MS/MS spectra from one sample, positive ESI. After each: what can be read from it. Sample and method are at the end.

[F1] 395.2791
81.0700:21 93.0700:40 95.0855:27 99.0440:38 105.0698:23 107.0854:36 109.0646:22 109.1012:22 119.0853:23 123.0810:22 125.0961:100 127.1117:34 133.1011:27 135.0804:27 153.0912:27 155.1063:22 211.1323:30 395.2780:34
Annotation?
Best ion formula, uncertain: C23H39O5+. Estimated probability 0.77. Elutes at 4.0 min.
Peak assignments: 81.0700 = C6H9+ | 93.0700 = C7H9+ | 95.0855 = C7H11+ | 99.0440 = C5H7O2+ | 105.0698 = C8H9+ | 107.0854 = C8H11+ | 109.0646 = C7H9O+ | 109.1012 = C8H13+ | 119.0853 = C9H11+ | 123.0810 = C8H11O+ | 125.0961 = C8H13O+ | 127.1117 = C8H15O+ | 133.1011 = C10H13+ | 135.0804 = C9H11O+ | 153.0912 = C9H13O2+ | 155.1063 = C9H15O2+ | 211.1323 = C12H19O3+ | 395.2780 = precursor

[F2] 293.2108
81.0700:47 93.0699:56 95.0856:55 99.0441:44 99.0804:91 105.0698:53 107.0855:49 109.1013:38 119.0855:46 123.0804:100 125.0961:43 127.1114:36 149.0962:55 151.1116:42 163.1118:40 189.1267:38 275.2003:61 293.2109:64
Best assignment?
Ion formula C18H29O3+; adduct and structure open. Estimated probability 1.00. Elutes at 3.9 min.
Peak assignments: 81.0700 = C6H9+ | 93.0699 = C7H9+ | 95.0856 = C7H11+ | 99.0441 = C5H7O2+ | 99.0804 = C6H11O+ | 105.0698 = C8H9+ | 107.0855 = C8H11+ | 109.1013 = C8H13+ | 119.0855 = C9H11+ | 123.0804 = C8H11O+ | 125.0961 = C8H13O+ | 127.1114 = C8H15O+ | 149.0962 = C10H13O+ | 151.1116 = C10H15O+ | 163.1118 = C11H15O+ | 189.1267 = C13H17O+ | 275.2003 = C18H27O2+ loss of H2O | 293.2109 = precursor

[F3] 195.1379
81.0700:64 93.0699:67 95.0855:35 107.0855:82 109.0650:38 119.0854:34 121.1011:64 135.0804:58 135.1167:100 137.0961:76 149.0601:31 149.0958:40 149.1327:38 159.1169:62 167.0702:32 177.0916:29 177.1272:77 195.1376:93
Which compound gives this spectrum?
Ion formula C12H19O2+; adduct and structure open. Estimated probability 1.00. Elutes at 3.5 min.
Peak assignments: 81.0700 = C6H9+ | 93.0699 = C7H9+ | 95.0855 = C7H11+ | 107.0855 = C8H11+ loss of C4H8O2 | 109.0650 = C7H9O+ loss of C5H10O | 119.0854 = C9H11+ loss of C3H8O2 | 121.1011 = C9H13+ loss of C3H6O2 | 135.0804 = C9H11O+ loss of C3H8O | 135.1167 = C10H15+ loss of C2H4O2 | 137.0961 = C9H13O+ loss of C3H6O | 149.0958 = C10H13O+ loss of C2H6O | 149.1327 = C11H17+ loss of CH2O2 | 159.1169 = C12H15+ loss of 2 H2O | 177.1272 = C12H17O+ loss of H2O | 195.1376 = precursor

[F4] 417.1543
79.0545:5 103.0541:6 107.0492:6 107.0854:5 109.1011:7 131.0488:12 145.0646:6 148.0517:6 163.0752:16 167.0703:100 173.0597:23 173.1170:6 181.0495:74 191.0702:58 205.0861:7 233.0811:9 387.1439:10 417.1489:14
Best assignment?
Ion formula C22H25O8+; adduct and structure open. Estimated probability 0.97. Elutes at 3.9 min.
Peak assignments: 79.0545 = C6H7+ | 103.0541 = C8H7+ | 107.0492 = C7H7O+ | 107.0854 = C8H11+ | 109.1011 = C8H13+ | 131.0488 = C9H7O+ | 145.0646 = C10H9O+ | 163.0752 = C10H11O2+ | 167.0703 = C9H11O3+ | 173.0597 = C11H9O2+ | 173.1170 = C9H17O3+ | 181.0495 = C9H9O4+ | 191.0702 = C11H11O3+ | 205.0861 = C12H13O3+ | 233.0811 = C13H13O4+ | 387.1439 = C21H23O7+ loss of CH2O

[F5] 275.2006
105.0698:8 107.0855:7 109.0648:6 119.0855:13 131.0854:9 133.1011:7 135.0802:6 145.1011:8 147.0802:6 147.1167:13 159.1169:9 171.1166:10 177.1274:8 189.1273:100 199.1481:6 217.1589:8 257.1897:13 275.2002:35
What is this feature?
Ion formula C18H27O2+; adduct and structure open. Estimated probability 1.00. Elutes at 3.8 min.
Peak assignments: 105.0698 = C8H9+ | 107.0855 = C8H11+ | 109.0648 = C7H9O+ | 119.0855 = C9H11+ | 131.0854 = C10H11+ | 133.1011 = C10H13+ | 135.0802 = C9H11O+ | 145.1011 = C11H13+ | 147.0802 = C10H11O+ | 147.1167 = C11H15+ | 159.1169 = C12H15+ | 171.1166 = C13H15+ | 177.1274 = C12H17O+ loss of C6H10O | 189.1273 = C13H17O+ loss of C5H10O | 199.1481 = C15H19+ loss of C3H8O2 | 217.1589 = C15H21O+ loss of C3H6O | 257.1897 = C18H25O+ loss of H2O | 275.2002 = precursor

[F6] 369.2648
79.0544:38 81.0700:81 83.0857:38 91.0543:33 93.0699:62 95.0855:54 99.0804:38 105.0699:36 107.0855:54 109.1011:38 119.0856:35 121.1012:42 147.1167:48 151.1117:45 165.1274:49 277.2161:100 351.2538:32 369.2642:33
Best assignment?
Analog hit: MG 18:2 | [M+H]+ | delta +13.9793 | +O -H2. (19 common, 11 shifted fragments) That gives C21H36O5 ([M+H]+). The link is tentative. Elutes at 3.9 min.
Peak assignments: 79.0544 = C6H7+ | 81.0700 = C6H9+ | 83.0857 = C6H11+ | 91.0543 = C7H7+ | 93.0699 = C7H9+ | 95.0855 = C7H11+ | 99.0804 = C6H11O+ | 105.0699 = C8H9+ | 107.0855 = C8H11+ | 109.1011 = C8H13+ | 119.0856 = C9H11+ | 121.1012 = C9H13+ | 147.1167 = C11H15+ | 151.1117 = C10H15O+ | 165.1274 = C11H17O+ | 277.2161 = C18H29O2+ loss of C3H8O3 | 351.2538 = C21H35O4+ loss of H2O | 369.2642 = precursor

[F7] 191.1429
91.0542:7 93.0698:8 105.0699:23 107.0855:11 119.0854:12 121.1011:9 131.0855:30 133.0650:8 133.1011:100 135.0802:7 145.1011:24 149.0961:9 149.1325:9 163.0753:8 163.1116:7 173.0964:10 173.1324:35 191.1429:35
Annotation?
Ion formula C13H19O+; adduct and structure open. Estimated probability 1.00. Elutes at 3.7 min.
Peak assignments: 91.0542 = C7H7+ | 93.0698 = C7H9+ loss of C6H10O | 105.0699 = C8H9+ loss of C5H10O | 107.0855 = C8H11+ loss of C5H8O | 119.0854 = C9H11+ loss of C4H8O | 121.1011 = C9H13+ loss of C4H6O | 131.0855 = C10H11+ loss of C3H8O | 133.0650 = C9H9O+ loss of C4H10 | 133.1011 = C10H13+ loss of C3H6O | 135.0802 = C9H11O+ loss of C4H8 | 145.1011 = C11H13+ loss of C2H6O | 149.0961 = C10H13O+ loss of C3H6 | 149.1325 = C11H17+ loss of C2H2O | 163.1116 = C11H15O+ loss of C2H4 | 173.1324 = C13H17+ loss of H2O | 191.1429 = precursor

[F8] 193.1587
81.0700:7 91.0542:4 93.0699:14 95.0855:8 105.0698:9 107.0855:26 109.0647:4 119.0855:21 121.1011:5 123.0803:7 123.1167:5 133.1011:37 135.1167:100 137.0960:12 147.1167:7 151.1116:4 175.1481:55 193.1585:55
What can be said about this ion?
Ion formula C13H21O+; adduct and structure open. Estimated probability 1.00. Elutes at 3.9 min.
Peak assignments: 81.0700 = C6H9+ | 93.0699 = C7H9+ | 95.0855 = C7H11+ loss of C6H10O | 105.0698 = C8H9+ loss of C5H12O | 107.0855 = C8H11+ loss of C5H10O | 109.0647 = C7H9O+ loss of C6H12 | 119.0855 = C9H11+ loss of C4H10O | 121.1011 = C9H13+ loss of C4H8O | 123.0803 = C8H11O+ loss of C5H10 | 123.1167 = C9H15+ loss of C4H6O | 133.1011 = C10H13+ loss of C3H8O | 135.1167 = C10H15+ loss of C3H6O | 137.0960 = C9H13O+ loss of C4H8 | 147.1167 = C11H15+ loss of C2H6O | 175.1481 = C13H19+ loss of H2O | 193.1585 = precursor

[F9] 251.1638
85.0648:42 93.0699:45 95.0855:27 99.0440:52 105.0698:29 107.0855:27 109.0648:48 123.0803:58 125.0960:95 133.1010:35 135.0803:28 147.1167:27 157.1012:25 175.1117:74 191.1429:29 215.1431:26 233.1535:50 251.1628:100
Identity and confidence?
Likely formula C15H22O3 ([M+H]+, ion C15H23O3+). Estimated probability 0.79. Elutes at 4.0 min.
Peak assignments: 85.0648 = C5H9O+ | 93.0699 = C7H9+ | 95.0855 = C7H11+ | 99.0440 = C5H7O2+ | 105.0698 = C8H9+ | 107.0855 = C8H11+ | 109.0648 = C7H9O+ | 123.0803 = C8H11O+ | 125.0960 = C8H13O+ | 133.1010 = C10H13+ | 135.0803 = C9H11O+ | 147.1167 = C11H15+ | 157.1012 = C12H13+ loss of C3H10O3 | 175.1117 = C12H15O+ loss of C3H8O2 | 191.1429 = C13H19O+ loss of C2H4O2 | 215.1431 = C15H19O+ loss of 2 H2O | 233.1535 = C15H21O2+ loss of H2O | 251.1628 = precursor

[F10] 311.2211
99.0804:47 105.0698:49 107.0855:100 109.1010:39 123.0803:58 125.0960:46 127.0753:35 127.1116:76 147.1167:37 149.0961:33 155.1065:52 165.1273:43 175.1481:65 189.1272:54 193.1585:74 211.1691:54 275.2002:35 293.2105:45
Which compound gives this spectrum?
Ion formula C18H31O4+; adduct and structure open. Estimated probability 1.00. Elutes at 3.7 min.
Peak assignments: 99.0804 = C6H11O+ | 105.0698 = C8H9+ | 107.0855 = C8H11+ | 109.1010 = C8H13+ | 123.0803 = C8H11O+ | 125.0960 = C8H13O+ | 127.0753 = C7H11O2+ | 127.1116 = C8H15O+ | 147.1167 = C11H15+ | 149.0961 = C10H13O+ | 155.1065 = C9H15O2+ | 165.1273 = C11H17O+ | 175.1481 = C13H19+ | 193.1585 = C13H21O+ | 211.1691 = C13H23O2+ | 275.2002 = C18H27O2+ loss of 2 H2O | 293.2105 = C18H29O3+ loss of H2O

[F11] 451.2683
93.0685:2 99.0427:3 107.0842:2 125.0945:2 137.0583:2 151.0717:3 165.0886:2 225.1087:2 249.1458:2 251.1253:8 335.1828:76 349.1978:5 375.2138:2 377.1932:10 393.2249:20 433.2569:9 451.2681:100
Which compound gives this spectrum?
Unknown. Elutes at 4.0 min.

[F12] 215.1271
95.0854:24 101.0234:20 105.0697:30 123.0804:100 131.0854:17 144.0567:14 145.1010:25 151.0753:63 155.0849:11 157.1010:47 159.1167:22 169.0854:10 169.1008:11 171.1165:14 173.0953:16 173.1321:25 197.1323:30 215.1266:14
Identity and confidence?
Likely formula C11H18O4 ([M+H]+, ion C11H19O4+). Estimated probability 0.93. Elutes at 3.5 min.
Peak assignments: 95.0854 = C7H11+ | 101.0234 = C4H5O3+ | 105.0697 = C8H9+ | 123.0804 = C8H11O+ loss of C3H8O3 | 131.0854 = C10H11+ loss of CH8O4 | 151.0753 = C9H11O2+ loss of C2H8O2 | 169.0854 = C9H13O3+ loss of C2H6O | 215.1266 = precursor

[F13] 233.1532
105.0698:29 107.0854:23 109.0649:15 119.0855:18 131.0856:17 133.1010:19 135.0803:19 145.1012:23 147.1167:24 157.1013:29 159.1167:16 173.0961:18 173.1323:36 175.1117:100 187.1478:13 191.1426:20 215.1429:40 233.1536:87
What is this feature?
Ion formula C15H21O2+; adduct and structure open. Estimated probability 1.00. Elutes at 3.9 min.
Peak assignments: 105.0698 = C8H9+ | 107.0854 = C8H11+ | 109.0649 = C7H9O+ | 119.0855 = C9H11+ | 131.0856 = C10H11+ | 133.1010 = C10H13+ | 135.0803 = C9H11O+ loss of C6H10O | 145.1012 = C11H13+ loss of C4H8O2 | 147.1167 = C11H15+ loss of C4H6O2 | 157.1013 = C12H13+ loss of C3H8O2 | 159.1167 = C12H15+ loss of C3H6O2 | 173.0961 = C12H13O+ loss of C3H8O | 173.1323 = C13H17+ loss of C2H4O2 | 175.1117 = C12H15O+ loss of C3H6O | 187.1478 = C14H19+ loss of CH2O2 | 191.1426 = C13H19O+ loss of C2H2O | 215.1429 = C15H19O+ loss of H2O | 233.1536 = precursor

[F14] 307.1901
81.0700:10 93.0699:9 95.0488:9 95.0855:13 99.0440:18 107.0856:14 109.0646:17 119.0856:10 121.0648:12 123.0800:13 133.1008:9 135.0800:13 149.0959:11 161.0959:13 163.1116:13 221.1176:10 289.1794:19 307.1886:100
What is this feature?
Ion formula C18H27O4+; adduct and structure open. Estimated probability 0.97. Elutes at 3.5 min.
Peak assignments: 81.0700 = C6H9+ | 93.0699 = C7H9+ | 95.0488 = C6H7O+ | 95.0855 = C7H11+ | 99.0440 = C5H7O2+ | 107.0856 = C8H11+ | 109.0646 = C7H9O+ | 119.0856 = C9H11+ | 121.0648 = C8H9O+ | 123.0800 = C8H11O+ | 133.1008 = C10H13+ | 135.0800 = C9H11O+ | 149.0959 = C10H13O+ | 161.0959 = C11H13O+ | 163.1116 = C11H15O+ | 221.1176 = C13H17O3+ loss of C5H10O | 289.1794 = C18H25O3+ loss of H2O | 307.1886 = precursor

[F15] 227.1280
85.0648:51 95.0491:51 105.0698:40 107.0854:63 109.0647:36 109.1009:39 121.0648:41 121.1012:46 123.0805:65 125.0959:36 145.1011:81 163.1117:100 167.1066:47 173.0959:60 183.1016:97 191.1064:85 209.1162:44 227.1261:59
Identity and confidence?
No confident match or formula. Elutes at 3.7 min.

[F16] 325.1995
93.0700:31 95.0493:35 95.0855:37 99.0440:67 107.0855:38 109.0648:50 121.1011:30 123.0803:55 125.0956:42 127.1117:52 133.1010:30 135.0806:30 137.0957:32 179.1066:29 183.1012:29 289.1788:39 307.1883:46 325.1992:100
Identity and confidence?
Ion formula C18H29O5+; adduct and structure open. Estimated probability 0.92. Elutes at 3.7 min.
Peak assignments: 93.0700 = C7H9+ | 95.0493 = C6H7O+ | 95.0855 = C7H11+ | 99.0440 = C5H7O2+ | 107.0855 = C8H11+ | 109.0648 = C7H9O+ | 121.1011 = C9H13+ | 123.0803 = C8H11O+ | 125.0956 = C8H13O+ | 127.1117 = C8H15O+ | 133.1010 = C10H13+ | 135.0806 = C9H11O+ | 137.0957 = C9H13O+ | 179.1066 = C11H15O2+ | 183.1012 = C10H15O3+ | 289.1788 = C18H25O3+ loss of 2 H2O | 325.1992 = precursor

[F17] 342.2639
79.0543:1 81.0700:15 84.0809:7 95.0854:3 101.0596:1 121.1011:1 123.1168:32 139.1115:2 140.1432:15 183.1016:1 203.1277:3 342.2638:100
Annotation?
Ion formula C19H36NO4+; adduct and structure open. Class: Fatty Acyls. Estimated probability 1.00. Elutes at 3.6 min.
Peak assignments: 81.0700 = C6H9+ | 84.0809 = C5H10N+ | 95.0854 = C7H11+ | 101.0596 = C5H9O2+ | 123.1168 = C9H15+ | 139.1115 = C9H15O+ | 140.1432 = C9H18N+ | 203.1277 = C10H19O4+ | 342.2638 = precursor

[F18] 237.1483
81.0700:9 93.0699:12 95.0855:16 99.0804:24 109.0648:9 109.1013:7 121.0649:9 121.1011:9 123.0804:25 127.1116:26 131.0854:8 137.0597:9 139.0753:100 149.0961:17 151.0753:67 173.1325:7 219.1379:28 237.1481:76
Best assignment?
Ion formula C14H21O3+; adduct and structure open. Estimated probability 1.00. Elutes at 3.5 min.
Peak assignments: 81.0700 = C6H9+ | 93.0699 = C7H9+ | 95.0855 = C7H11+ | 99.0804 = C6H11O+ | 109.0648 = C7H9O+ | 109.1013 = C8H13+ | 121.0649 = C8H9O+ | 121.1011 = C9H13+ | 123.0804 = C8H11O+ | 127.1116 = C8H15O+ | 131.0854 = C10H11+ | 137.0597 = C8H9O2+ | 139.0753 = C8H11O2+ loss of C6H10O | 149.0961 = C10H13O+ loss of C4H8O2 | 151.0753 = C9H11O2+ loss of C5H10O | 173.1325 = C13H17+ loss of CH2O2 + H2O | 219.1379 = C14H19O2+ loss of H2O | 237.1481 = precursor

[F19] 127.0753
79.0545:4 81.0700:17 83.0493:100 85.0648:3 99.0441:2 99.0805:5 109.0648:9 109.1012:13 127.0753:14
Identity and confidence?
Ion formula C7H11O2+; adduct and structure open. Estimated probability 1.00. Elutes at 3.5 min.
Peak assignments: 81.0700 = C6H9+ loss of CH2O2 | 83.0493 = C5H7O+ loss of C2H4O | 99.0805 = C6H11O+ loss of CO | 109.0648 = C7H9O+ loss of H2O | 127.0753 = precursor

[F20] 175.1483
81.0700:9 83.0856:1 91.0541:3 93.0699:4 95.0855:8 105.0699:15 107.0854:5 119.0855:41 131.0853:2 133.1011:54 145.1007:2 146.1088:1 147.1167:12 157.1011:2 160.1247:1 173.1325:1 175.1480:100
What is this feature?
Ion formula C13H19+; adduct and structure open. Estimated probability 1.00. Elutes at 3.9 min.
Peak assignments: 81.0700 = C6H9+ loss of C7H10 | 91.0541 = C7H7+ loss of C6H12 | 93.0699 = C7H9+ loss of C6H10 | 95.0855 = C7H11+ loss of C6H8 | 105.0699 = C8H9+ loss of C5H10 | 107.0854 = C8H11+ loss of C5H8 | 119.0855 = C9H11+ loss of C4H8 | 133.1011 = C10H13+ loss of C3H6 | 147.1167 = C11H15+ loss of C2H4 | 175.1480 = precursor

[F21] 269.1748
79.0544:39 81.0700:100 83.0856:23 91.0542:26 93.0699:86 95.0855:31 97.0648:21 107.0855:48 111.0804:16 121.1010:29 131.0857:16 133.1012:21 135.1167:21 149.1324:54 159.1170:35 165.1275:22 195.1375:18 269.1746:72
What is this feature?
Ion formula C15H25O4+; adduct and structure open. Estimated probability 1.00. Elutes at 4.0 min.
Peak assignments: 79.0544 = C6H7+ | 81.0700 = C6H9+ | 83.0856 = C6H11+ | 91.0542 = C7H7+ | 93.0699 = C7H9+ | 95.0855 = C7H11+ | 97.0648 = C6H9O+ | 107.0855 = C8H11+ | 111.0804 = C7H11O+ | 121.1010 = C9H13+ | 131.0857 = C10H11+ | 133.1012 = C10H13+ | 135.1167 = C10H15+ | 149.1324 = C11H17+ | 159.1170 = C12H15+ | 165.1275 = C11H17O+ | 195.1375 = C12H19O2+ loss of C3H6O2 | 269.1746 = precursor

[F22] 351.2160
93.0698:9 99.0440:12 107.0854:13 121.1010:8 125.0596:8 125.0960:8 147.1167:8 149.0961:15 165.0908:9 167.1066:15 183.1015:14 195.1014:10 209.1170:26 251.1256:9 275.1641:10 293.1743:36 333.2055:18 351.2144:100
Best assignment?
Ion formula C20H31O5+; adduct and structure open. Estimated probability 1.00. Elutes at 3.9 min.
Peak assignments: 93.0698 = C7H9+ | 99.0440 = C5H7O2+ | 107.0854 = C8H11+ | 121.1010 = C9H13+ | 125.0596 = C7H9O2+ | 125.0960 = C8H13O+ | 147.1167 = C11H15+ | 149.0961 = C10H13O+ | 165.0908 = C10H13O2+ | 167.1066 = C10H15O2+ | 183.1015 = C10H15O3+ | 195.1014 = C11H15O3+ | 209.1170 = C12H17O3+ | 275.1641 = C17H23O3+ loss of C3H8O2 | 293.1743 = C17H25O4+ loss of C3H6O | 333.2055 = C20H29O4+ loss of H2O | 351.2144 = precursor

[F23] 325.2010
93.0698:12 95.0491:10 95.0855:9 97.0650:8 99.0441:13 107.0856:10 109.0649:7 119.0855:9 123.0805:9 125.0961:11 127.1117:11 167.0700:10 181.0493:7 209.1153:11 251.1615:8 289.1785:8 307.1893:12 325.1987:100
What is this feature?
Unassigned. Elutes at 3.6 min.

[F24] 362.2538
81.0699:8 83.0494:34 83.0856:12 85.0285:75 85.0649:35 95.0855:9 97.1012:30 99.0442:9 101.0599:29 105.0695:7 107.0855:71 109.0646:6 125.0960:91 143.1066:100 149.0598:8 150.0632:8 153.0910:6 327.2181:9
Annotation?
Likely formula C18H32O6 ([M+NH4]+, ion C18H36NO6+). Estimated probability 0.97. Elutes at 3.7 min.
Peak assignments: 81.0699 = C6H9+ | 83.0494 = C5H7O+ | 83.0856 = C6H11+ | 85.0285 = C4H5O2+ | 85.0649 = C5H9O+ | 95.0855 = C7H11+ | 97.1012 = C7H13+ | 99.0442 = C5H7O2+ | 101.0599 = C5H9O2+ | 105.0695 = C8H9+ | 107.0855 = C8H11+ | 109.0646 = C7H9O+ | 125.0960 = C8H13O+ | 143.1066 = C8H15O2+ | 149.0598 = C9H9O2+ | 153.0910 = C9H13O2+

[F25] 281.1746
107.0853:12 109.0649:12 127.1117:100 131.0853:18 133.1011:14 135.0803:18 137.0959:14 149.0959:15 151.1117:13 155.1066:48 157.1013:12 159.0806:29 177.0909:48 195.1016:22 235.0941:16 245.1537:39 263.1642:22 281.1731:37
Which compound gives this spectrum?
Ion formula C16H25O4+; adduct and structure open. Estimated probability 0.99. Elutes at 3.8 min.
Peak assignments: 107.0853 = C8H11+ | 109.0649 = C7H9O+ | 127.1117 = C8H15O+ | 131.0853 = C10H11+ | 133.1011 = C10H13+ | 135.0803 = C9H11O+ | 137.0959 = C9H13O+ | 149.0959 = C10H13O+ | 151.1117 = C10H15O+ | 155.1066 = C9H15O2+ | 177.0909 = C11H13O2+ | 195.1016 = C11H15O3+ loss of C5H10O | 245.1537 = C16H21O2+ loss of 2 H2O | 263.1642 = C16H23O3+ loss of H2O | 281.1731 = precursor

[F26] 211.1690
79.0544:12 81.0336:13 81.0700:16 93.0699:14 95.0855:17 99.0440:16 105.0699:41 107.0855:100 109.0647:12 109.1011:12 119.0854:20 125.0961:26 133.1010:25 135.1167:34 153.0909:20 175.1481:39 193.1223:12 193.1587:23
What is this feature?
Ion formula C13H23O2+; adduct and structure open. Estimated probability 1.00. Elutes at 3.8 min.
Peak assignments: 79.0544 = C6H7+ | 81.0336 = C5H5O+ | 81.0700 = C6H9+ | 93.0699 = C7H9+ | 95.0855 = C7H11+ | 99.0440 = C5H7O2+ | 105.0699 = C8H9+ | 107.0855 = C8H11+ | 109.0647 = C7H9O+ | 109.1011 = C8H13+ | 125.0961 = C8H13O+ loss of C5H10O | 133.1010 = C10H13+ loss of C3H10O2 | 135.1167 = C10H15+ loss of C3H8O2 | 153.0909 = C9H13O2+ loss of C4H10 | 175.1481 = C13H19+ loss of 2 H2O | 193.1587 = C13H21O+ loss of H2O

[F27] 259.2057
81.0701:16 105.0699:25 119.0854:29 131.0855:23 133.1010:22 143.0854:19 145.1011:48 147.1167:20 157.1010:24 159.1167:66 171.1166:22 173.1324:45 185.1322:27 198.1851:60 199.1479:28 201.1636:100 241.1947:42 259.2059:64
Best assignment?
Ion formula C18H27O+; adduct and structure open. Estimated probability 1.00. Elutes at 3.9 min.
Peak assignments: 81.0701 = C6H9+ | 105.0699 = C8H9+ | 119.0854 = C9H11+ | 131.0855 = C10H11+ | 133.1010 = C10H13+ | 143.0854 = C11H11+ | 145.1011 = C11H13+ | 147.1167 = C11H15+ | 157.1010 = C12H13+ | 159.1167 = C12H15+ | 171.1166 = C13H15+ loss of C5H12O | 173.1324 = C13H17+ loss of C5H10O | 185.1322 = C14H17+ loss of C4H10O | 199.1479 = C15H19+ loss of C3H8O | 201.1636 = C15H21+ loss of C3H6O | 241.1947 = C18H25+ loss of H2O | 259.2059 = precursor

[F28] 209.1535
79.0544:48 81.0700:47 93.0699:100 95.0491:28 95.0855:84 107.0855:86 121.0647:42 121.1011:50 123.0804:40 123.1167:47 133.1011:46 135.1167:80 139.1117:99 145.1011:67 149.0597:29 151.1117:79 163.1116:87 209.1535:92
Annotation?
Ion formula C13H21O2+; adduct and structure open. Estimated probability 1.00. Elutes at 3.7 min.
Peak assignments: 79.0544 = C6H7+ | 81.0700 = C6H9+ | 93.0699 = C7H9+ | 95.0491 = C6H7O+ | 95.0855 = C7H11+ | 107.0855 = C8H11+ | 121.0647 = C8H9O+ loss of C5H12O | 121.1011 = C9H13+ loss of C4H8O2 | 123.0804 = C8H11O+ loss of C5H10O | 123.1167 = C9H15+ loss of C4H6O2 | 133.1011 = C10H13+ loss of C3H8O2 | 135.1167 = C10H15+ loss of C3H6O2 | 139.1117 = C9H15O+ loss of C4H6O | 145.1011 = C11H13+ loss of C2H8O2 | 151.1117 = C10H15O+ loss of C3H6O | 163.1116 = C11H15O+ loss of C2H6O | 209.1535 = precursor

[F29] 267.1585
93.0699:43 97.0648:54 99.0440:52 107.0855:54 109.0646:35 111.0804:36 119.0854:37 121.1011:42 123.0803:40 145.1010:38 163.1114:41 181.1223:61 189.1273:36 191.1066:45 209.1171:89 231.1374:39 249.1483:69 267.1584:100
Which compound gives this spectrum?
Ion formula C15H23O4+; adduct and structure open. Estimated probability 1.00. Elutes at 3.8 min.
Peak assignments: 93.0699 = C7H9+ | 97.0648 = C6H9O+ | 99.0440 = C5H7O2+ | 107.0855 = C8H11+ | 109.0646 = C7H9O+ | 111.0804 = C7H11O+ | 119.0854 = C9H11+ | 121.1011 = C9H13+ | 123.0803 = C8H11O+ | 145.1010 = C11H13+ | 163.1114 = C11H15O+ | 181.1223 = C11H17O2+ loss of C4H6O2 | 189.1273 = C13H17O+ loss of C2H6O3 | 191.1066 = C12H15O2+ loss of C3H8O2 | 209.1171 = C12H17O3+ loss of C3H6O | 231.1374 = C15H19O2+ loss of 2 H2O | 249.1483 = C15H21O3+ loss of H2O | 267.1584 = precursor

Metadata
Organism listed for the study: Homo sapiens
Mass spectrometer: Q Exactive
This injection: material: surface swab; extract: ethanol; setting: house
Title: Homechem LCMS data
